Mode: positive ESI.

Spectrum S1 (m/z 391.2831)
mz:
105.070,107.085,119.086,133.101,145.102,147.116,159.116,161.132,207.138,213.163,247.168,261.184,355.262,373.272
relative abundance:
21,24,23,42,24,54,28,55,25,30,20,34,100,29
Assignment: Likely formula C24H38O4 ([M+H]+, ion C24H39O4+). Class: Steroids and steroid derivatives. Estimated probability 0.79. RT = 311 s.
Candidates, with the chance of each: CC(CCC(=O)O)C1CCC2C3CC(=O)C4CC(O)CCC4(C)C3CCC12C as [M+H]+, p=0.16; 3beta,7beta-Dihydroxychol-5-en-24-oic Acid, CC(CCC(=O)O)C1CCC2C3C(O)C=C4CC(O)CCC4(C)C3CCC12C as [M+H]+, p=0.06; Muricholic acid, CC(CCC(=O)O)C1CCC2C3C(O)C(O)C4CC(O)CCC4(C)C3CCC12C as [M+H-H2O]+, p=0.04; 12alpha-hydroxy-3-oxo-5beta-cholan-24-oate, CC(CCC(=O)O)C1CCC2C3CCC4CC(=O)CCC4(C)C3CC(O)C12C as [M+H]+, p=0.04; something else, p=0.70
Fragment ions: 105.070 = C8H9+; 107.085 = C8H11+; 119.086 = C9H11+; 133.101 = C10H13+; 145.102 = C11H13+; 147.116 = C11H15+; 159.116 = C12H15+; 161.132 = C12H17+; 207.138 = C13H19O2+ (C11H20O2 lost); 213.163 = C16H21+ (C8H18O4 lost); 247.168 = C16H23O2+ (C8H16O2 lost); 261.184 = C17H25O2+ (C7H14O2 lost); 355.262 = C24H35O2+ (2 H2O lost); 373.272 = C24H37O3+ (H2O lost)

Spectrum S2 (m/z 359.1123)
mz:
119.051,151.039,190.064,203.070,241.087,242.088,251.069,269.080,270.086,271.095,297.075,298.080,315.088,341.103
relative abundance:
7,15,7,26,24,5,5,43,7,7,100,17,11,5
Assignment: Likely formula C19H18O7 ([M+H]+, ion C19H19O7+). Estimated probability 0.91. RT = 252 s.
Fragment ions: 151.039 = C8H7O3+; 203.070 = C12H11O3+ (C7H8O4 lost); 241.087 = C15H13O3+ (C4H6O4 lost); 251.069 = C16H11O3+ (C3H8O4 lost); 269.080 = C16H13O4+ (C3H6O3 lost); 297.075 = C17H13O5+ (C2H6O2 lost); 315.088 = C17H15O6+ (C2H4O lost); 341.103 = C19H17O6+ (H2O lost)

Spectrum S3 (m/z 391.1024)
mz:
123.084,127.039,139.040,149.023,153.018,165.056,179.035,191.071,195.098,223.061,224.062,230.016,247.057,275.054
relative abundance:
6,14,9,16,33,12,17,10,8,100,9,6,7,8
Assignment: Likely formula C19H18O9 ([M+H]+, ion C19H19O9+). Estimated probability 0.93. RT = 173 s.
Fragment ions: 127.039 = C6H7O3+; 139.040 = C7H7O3+; 149.023 = C8H5O3+; 153.018 = C7H5O4+; 179.035 = C9H7O4+; 191.071 = C11H11O3+; 223.061 = C11H11O5+ (C8H8O4 lost); 275.054 = C14H11O6+ (C5H8O3 lost)

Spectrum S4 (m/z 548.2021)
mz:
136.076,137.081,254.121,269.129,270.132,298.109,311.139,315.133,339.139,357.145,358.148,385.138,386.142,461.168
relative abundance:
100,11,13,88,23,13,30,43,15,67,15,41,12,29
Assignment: Likely formula C29H29N3O8 ([M+H]+, ion C29H30N3O8+). Class: Carboxylic acids and derivatives. Estimated probability 0.93. RT = 240 s.
Candidates for C29H29N3O8 [M+H]+, with the chance of each: CC(=O)NC1Cc2ccc(cc2)Oc2cc(ccc2O)CC(C(=O)O)N=C(O)C(Cc2ccc(O)cc2)N=C1O, p=0.18; CC(=O)NC1Cc2cccc(c2)Oc2cc(ccc2O)CC(C(=O)O)NC(=O)C(Cc2ccc(O)cc2)NC1=O, p=0.15; something else, p=0.67
Fragment ions: 136.076 = C8H10NO+; 269.129 = C16H17N2O2+; 298.109 = C17H16NO4+; 311.139 = C18H19N2O3+; 315.133 = C17H19N2O4+; 339.139 = C24H19O2+; 357.145 = C19H21N2O5+ (C10H9NO3 lost); 385.138 = C20H21N2O6+ (C9H9NO2 lost); 461.168 = C26H25N2O6+ (C3H5NO2 lost)

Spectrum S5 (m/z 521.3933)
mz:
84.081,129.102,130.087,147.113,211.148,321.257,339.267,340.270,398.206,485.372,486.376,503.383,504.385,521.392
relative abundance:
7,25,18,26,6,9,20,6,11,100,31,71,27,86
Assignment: Lys-DCA, C30H52N2O5, [M+H]+, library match (level 2). SMILES CC(CCC(=O)NC(CCCCN)C(=O)O)C1CCC2C3CCC4CC(O)CCC4(C)C3CC(O)C12C Could also be Lys-CDCA (CC(CCC(=O)NC(CCCCN)C(=O)O)C1CCC2C3C(O)CC4CC(O)CCC4(C)C3CCC12C). RT = 318 s.
Fragment ions: 84.081 = C5H10N+; 129.102 = C6H13N2O+; 130.087 = C6H12NO2+; 147.113 = C6H15N2O2+; 211.148 = C16H19+; 485.372 = C30H49N2O3+ (2 H2O lost); 503.383 = C30H51N2O4+ (H2O lost); 521.392 = precursor

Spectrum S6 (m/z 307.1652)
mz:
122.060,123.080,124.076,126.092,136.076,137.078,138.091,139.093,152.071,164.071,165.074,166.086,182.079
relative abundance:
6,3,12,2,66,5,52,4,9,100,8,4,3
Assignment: Composition C16H23N2O4+; not identified further. Estimated probability 0.99. RT = 235 s.
Fragment ions: 122.060 = C7H8NO+ (C9H15NO3 lost); 124.076 = C7H10NO+ (C9H13NO3 lost); 136.076 = C8H10NO+ (C8H13NO3 lost); 138.091 = C8H12NO+ (C8H11NO3 lost); 152.071 = C8H10NO2+ (C8H13NO2 lost); 164.071 = C9H10NO2+ (C7H13NO2 lost)

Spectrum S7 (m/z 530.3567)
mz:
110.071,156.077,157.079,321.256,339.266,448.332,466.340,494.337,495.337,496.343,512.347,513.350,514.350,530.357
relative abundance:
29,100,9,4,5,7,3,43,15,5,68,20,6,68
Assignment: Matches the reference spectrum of His-DCA. Formula C30H47N3O5, ion [M+H]+, structure CC(CCC(=O)NC(Cc1c[nH]cn1)C(=O)O)C1CCC2C3CCC4CC(O)CCC4(C)C3CC(O)C12C. Could also be His-CDCA (CC(CCC(=O)NC(Cc1c[nH]cn1)C(=O)O)C1CCC2C3C(O)CC4CC(O)CCC4(C)C3CCC12C). RT = 315 s.
Fragment ions: 110.071 = C5H8N3+; 156.077 = C6H10N3O2+; 339.266 = C19H35N2O3+ (C11H13NO2 lost); 448.332 = C29H42N3O+ (CH6O4 lost); 494.337 = C30H44N3O3+ (2 H2O lost); 512.347 = C30H46N3O4+ (H2O lost); 530.357 = precursor

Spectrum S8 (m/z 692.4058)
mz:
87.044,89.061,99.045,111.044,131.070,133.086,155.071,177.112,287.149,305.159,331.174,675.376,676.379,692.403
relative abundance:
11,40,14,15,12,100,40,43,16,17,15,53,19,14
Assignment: Likely formula C30H58O16 ([M+NH4]+, ion C30H62NO16+). Estimated probability 0.91. RT = 237 s.
Candidates for C30H58O16 [M+NH4]+, with the chance of each: OCCOCCOCCOCCOCCOCCOC1COC2C(OCCOCCOCCOCCOCCOCCO)COC12 (in silico), p=0.08; O=C(O)CCCCC(=O)OCCOCCOCCOCCOCCOCCOCCOCCOCCOCCOCCOCCO, p=0.04; O=C(CCCCC(=O)OCCOCCOCCOCCOCCOCCO)OCCOCCOCCOCCOCCOCCO (in silico), p=0.03; something else, p=0.85
Fragment ions: 87.044 = C4H7O2+; 89.061 = C4H9O2+; 99.045 = C5H7O2+; 111.044 = C6H7O2+; 131.070 = C6H11O3+; 133.086 = C6H13O3+; 155.071 = C8H11O3+; 177.112 = C8H17O4+; 287.149 = C14H23O6+; 305.159 = C14H25O7+; 331.174 = C16H27O7+; 675.376 = C30H59O16+ (NH3 lost); 692.403 = precursor

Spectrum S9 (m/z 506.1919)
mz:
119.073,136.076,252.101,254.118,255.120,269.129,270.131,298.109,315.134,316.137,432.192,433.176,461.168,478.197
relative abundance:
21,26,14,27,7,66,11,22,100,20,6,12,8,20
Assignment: Likely formula C27H27N3O7 ([M+H]+, ion C27H28N3O7+). Class: Carboxylic acids and derivatives. Estimated probability 0.99. RT = 192 s.
Candidates for C27H27N3O7 [M+H]+, with the chance of each: NC1Cc2ccc(O)c(c2)Oc2ccc(cc2)CC(C(=O)O)NC(=O)C(Cc2ccc(O)cc2)NC1=O (in silico), p=0.14; NC1Cc2ccc(cc2)Oc2cc(ccc2O)CC(C(=O)O)N=C(O)C(Cc2ccc(O)cc2)N=C1O (in silico), p=0.03; something else, p=0.83
Fragment ions: 119.073 = C8H9N+•; 136.076 = C8H10NO+; 252.101 = C16H14NO2+; 254.118 = C16H16NO2+; 269.129 = C16H17N2O2+; 298.109 = C17H16NO4+; 315.134 = C17H19N2O4+ (C10H9NO3 lost); 432.192 = C25H26N3O4+ (C2H2O3 lost); 433.176 = C25H25N2O5+ (C2H3NO2 lost); 461.168 = C26H25N2O6+ (CH3NO lost); 478.197 = C26H28N3O6+ (CO lost)

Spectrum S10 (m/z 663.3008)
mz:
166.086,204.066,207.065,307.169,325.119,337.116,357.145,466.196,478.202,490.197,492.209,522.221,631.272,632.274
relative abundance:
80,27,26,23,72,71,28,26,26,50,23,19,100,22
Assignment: Likely formula C35H42N4O9 ([M+H]+, ion C35H43N4O9+). Class: Tetrapyrroles and derivatives. Estimated probability 0.91. RT = 276 s.
Candidates for C35H42N4O9 [M+H]+, with the chance of each: COC(=O)C1C(=O)c2c([nH]c(Cc3[nH]c(C=O)c(C)c3CCO)c2C)C1c1[nH]c(CC2NC(=O)C(CCO)=C2C)c(C)c1CCC(=O)O (in silico), p=0.22; something else, p=0.78
Fragment ions: 166.086 = C9H12NO2+; 204.066 = C11H10NO3+; 207.065 = C11H11O4+; 307.169 = C21H23O2+; 325.119 = C18H17N2O4+; 357.145 = C19H21N2O5+; 466.196 = C25H28N3O6+ (C10H15NO3 lost); 478.202 = C28H30O7+•; 490.197 = C27H28N3O6+ (C8H15NO3 lost); 492.209 = C24H32N2O9+•; 522.221 = C28H32N3O7+ (C7H11NO2 lost); 631.272 = C34H39N4O8+ (CH4O lost)

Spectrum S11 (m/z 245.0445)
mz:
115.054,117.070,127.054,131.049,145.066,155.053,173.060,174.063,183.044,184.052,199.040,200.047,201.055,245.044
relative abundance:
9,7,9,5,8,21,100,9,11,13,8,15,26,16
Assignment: Composition C13H9O5+; not identified further. Estimated probability 1.00. RT = 245 s.
Fragment ions: 115.054 = C9H7+ (C4H2O5 lost); 127.054 = C10H7+ (C3H2O5 lost); 131.049 = C9H7O+ (C4H2O4 lost); 145.066 = C10H9O+ (C3O4 lost); 173.060 = C11H9O2+ (C2O3 lost); 183.044 = C12H7O2+ (CH2O3 lost); 184.052 = C12H8O2+•; 199.040 = C12H7O3+ (CH2O2 lost); 200.047 = C12H8O3+•; 201.055 = C12H9O3+ (CO2 lost); 245.044 = precursor

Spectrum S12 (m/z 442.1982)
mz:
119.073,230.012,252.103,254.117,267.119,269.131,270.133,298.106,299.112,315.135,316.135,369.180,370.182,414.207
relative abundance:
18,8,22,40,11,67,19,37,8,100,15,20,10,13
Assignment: Likely formula C23H27N3O6 ([M+H]+, ion C23H28N3O6+). Class: Carboxylic acids and derivatives. Estimated probability 0.92. RT = 181 s.
Candidates for C23H27N3O6 [M+H]+, with the chance of each: CC(C)C1NC(=O)C(N)Cc2ccc(O)c(c2)Oc2ccc(cc2)CC(C(=O)O)NC1=O (in silico), p=0.17; something else, p=0.83
Fragment ions: 119.073 = C8H9N+•; 252.103 = C16H14NO2+ (C7H14N2O4 lost); 254.117 = C16H16NO2+ (C7H12N2O4 lost); 269.131 = C21H17+ (C2H11N3O6 lost); 298.106 = C17H16NO4+ (C6H12N2O2 lost); 315.135 = C17H19N2O4+ (C6H9NO2 lost); 316.135 = C21H18NO2+ (C2H10N2O4 lost); 369.180 = C21H25N2O4+ (C2H3NO2 lost)

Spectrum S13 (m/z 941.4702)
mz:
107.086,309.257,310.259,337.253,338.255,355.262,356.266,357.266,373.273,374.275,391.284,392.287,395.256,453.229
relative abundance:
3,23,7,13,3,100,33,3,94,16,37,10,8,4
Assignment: Composition C48H77O14S2+; not identified further. Class: Steroids and steroid derivatives. Estimated probability 0.93. RT = 321 s.
Candidates for C24H38O7S [2M+H]+, with the chance of each: CC(CCC(=O)O)C1CCC2C3CCC4CC(OS(=O)(=O)O)CCC4(C)C3CC(=O)C12C (in silico), p=0.18; something else, p=0.82
Fragment ions: 309.257 = C23H33+; 337.253 = C24H33O+; 355.262 = C24H35O2+; 373.273 = C24H37O3+; 391.284 = C24H39O4+; 395.256 = C26H35O3+

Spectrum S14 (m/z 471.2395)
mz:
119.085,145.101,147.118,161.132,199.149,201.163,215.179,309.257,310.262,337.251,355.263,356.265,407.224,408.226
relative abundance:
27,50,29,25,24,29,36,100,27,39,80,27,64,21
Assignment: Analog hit: 6a,12a-Dihydroxylithocholic acid | CC(CCC(=O)O)C1CCC2C3CC(O)C4CC(O)CCC4(C)C3CC(O)C12C | [M+H-H2O]+ | delta +79.9568 | +O3S. That gives C24H39O7S+. Treat the relationship as a lead only. RT = 312 s.
Fragment ions: 119.085 = C9H11+; 145.101 = C11H13+; 147.118 = C11H15+; 161.132 = C12H17+; 199.149 = C15H19+; 201.163 = C15H21+; 215.179 = C16H23+; 309.257 = C23H33+ (CH6O7S lost); 407.224 = C23H35O4S+ (CH2O2 + H2O lost)

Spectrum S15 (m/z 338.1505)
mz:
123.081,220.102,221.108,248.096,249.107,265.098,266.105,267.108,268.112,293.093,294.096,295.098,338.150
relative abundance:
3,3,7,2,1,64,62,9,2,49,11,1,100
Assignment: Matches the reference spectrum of Zolpidem carboxylic acid. Formula C19H19N3O3, ion [M+H]+, structure Cc1ccc2nc(-c3ccc(C(=O)O)cc3)c(CC(=O)N(C)C)n2c1. Stereochemistry is not determined. Compound class: Organoheterocyclic compounds / Azoles. RT = 205 s.
Fragment ions: 221.108 = C15H13N2+ (C4H7NO3 lost); 265.098 = C16H13N2O2+ (C3H7NO lost); 266.105 = C16H14N2O2+•; 293.093 = C17H13N2O3+ (C2H7N lost); 338.150 = precursor

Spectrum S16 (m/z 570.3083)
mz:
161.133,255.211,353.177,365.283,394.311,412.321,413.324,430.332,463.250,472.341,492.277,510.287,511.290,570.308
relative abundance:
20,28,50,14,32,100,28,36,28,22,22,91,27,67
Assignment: Likely formula C29H47NO8S ([M+H]+, ion C29H48NO8S+). Class: Steroids and steroid derivatives. Estimated probability 0.93. RT = 285 s.
Fragment ions: 161.133 = C12H17+; 255.211 = C19H27+; 353.177 = C19H29O4S+; 365.283 = C26H37O+; 394.311 = C27H40NO+ (C2H8O7S lost); 412.321 = C27H42NO2+ (C2H6O6S lost); 430.332 = C27H44NO3+ (C2H4O5S lost); 463.250 = C26H39O5S+ (C3H9NO3 lost); 472.341 = C29H46NO4+ (H2O4S lost); 492.277 = C27H42NO5S+ (C2H6O3 lost); 510.287 = C27H44NO6S+ (C2H4O2 lost); 570.308 = precursor

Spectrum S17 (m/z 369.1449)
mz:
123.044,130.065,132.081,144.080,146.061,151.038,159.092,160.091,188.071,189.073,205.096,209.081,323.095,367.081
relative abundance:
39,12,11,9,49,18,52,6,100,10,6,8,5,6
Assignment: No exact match. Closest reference: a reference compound, O=C(CCc1ccccc1)NC(Cc1c[nH]c2ccccc12)C(=O)O ([M+H]+ 337.1547), shifted by +31.9898 (+O2). That gives C20H20N2O5 ([M+H]+). The formula is firmer than the structure. RT = 257 s.
Fragment ions: 130.065 = C9H8N+; 132.081 = C9H10N+; 144.080 = C10H10N+; 146.061 = C9H8NO+; 159.092 = C10H11N2+; 188.071 = C11H10NO2+ (C9H11NO3 lost); 205.096 = C11H13N2O2+ (C9H8O3 lost)

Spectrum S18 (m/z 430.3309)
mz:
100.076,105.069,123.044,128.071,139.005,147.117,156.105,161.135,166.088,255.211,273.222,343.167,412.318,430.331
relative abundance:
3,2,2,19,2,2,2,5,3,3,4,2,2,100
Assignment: Composition C27H44NO3+; not identified further. Estimated probability 0.97. RT = 286 s.
Fragment ions: 100.076 = C5H10NO+; 105.069 = C8H9+; 128.071 = C6H10NO2+; 147.117 = C11H15+; 255.211 = C19H27+ (C8H17NO3 lost); 273.222 = C19H29O+ (C8H15NO2 lost); 430.331 = precursor

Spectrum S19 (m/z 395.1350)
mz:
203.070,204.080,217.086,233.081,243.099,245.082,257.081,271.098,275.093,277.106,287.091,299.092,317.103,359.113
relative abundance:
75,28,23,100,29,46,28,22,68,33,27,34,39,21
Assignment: Level 3: C19H22O9 | [M+H]+ | aloesin or isomer | OC1C(CO)OC(c2c(O)cc(C)c3c(=O)cc(CC(C)=O)oc23)C(O)C1O. (Organic oxygen compounds / Organooxygen compounds). RT = 214 s.
Fragment ions: 203.070 = C12H11O3+ (C7H12O6 lost); 204.080 = C12H12O3+•; 217.086 = C13H13O3+ (C6H10O6 lost); 233.081 = C13H13O4+ (C6H10O5 lost); 245.082 = C14H13O4+ (C5H10O5 lost); 257.081 = C15H13O4+ (C4H10O5 lost); 271.098 = C16H15O4+ (C3H8O5 lost); 275.093 = C15H15O5+ (C4H8O4 lost); 287.091 = C16H15O5+ (C3H8O4 lost); 299.092 = C17H15O5+ (C2H8O4 lost); 317.103 = C17H17O6+ (C2H6O3 lost); 359.113 = C19H19O7+ (2 H2O lost)

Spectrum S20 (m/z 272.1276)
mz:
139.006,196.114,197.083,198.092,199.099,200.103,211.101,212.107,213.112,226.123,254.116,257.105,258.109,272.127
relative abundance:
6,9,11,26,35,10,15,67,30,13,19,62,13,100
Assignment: Likely formula C16H17NO3 ([M+H]+, ion C16H18NO3+). Estimated probability 0.94. RT = 299 s.
Fragment ions: 197.083 = C13H11NO+•; 198.092 = C13H12NO+ (C3H6O2 lost); 199.099 = C13H13NO+•; 212.107 = C14H14NO+ (C2H4O2 lost); 226.123 = C15H16NO+ (CH2O2 lost); 254.116 = C16H16NO2+ (H2O lost); 257.105 = C15H15NO3+•; 272.127 = precursor

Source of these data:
Species named by the depositors: Homo sapiens
Mass spectrometer: maXis
Preparation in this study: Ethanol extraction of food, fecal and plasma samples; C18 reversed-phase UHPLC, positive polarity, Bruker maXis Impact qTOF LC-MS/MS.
Run details: extract: ethanol; method: C18 RP-UHPLC, positive polarity, Bruker maXis Impact
Project: CIAO C18-LC-MS/MS Positive Polarity
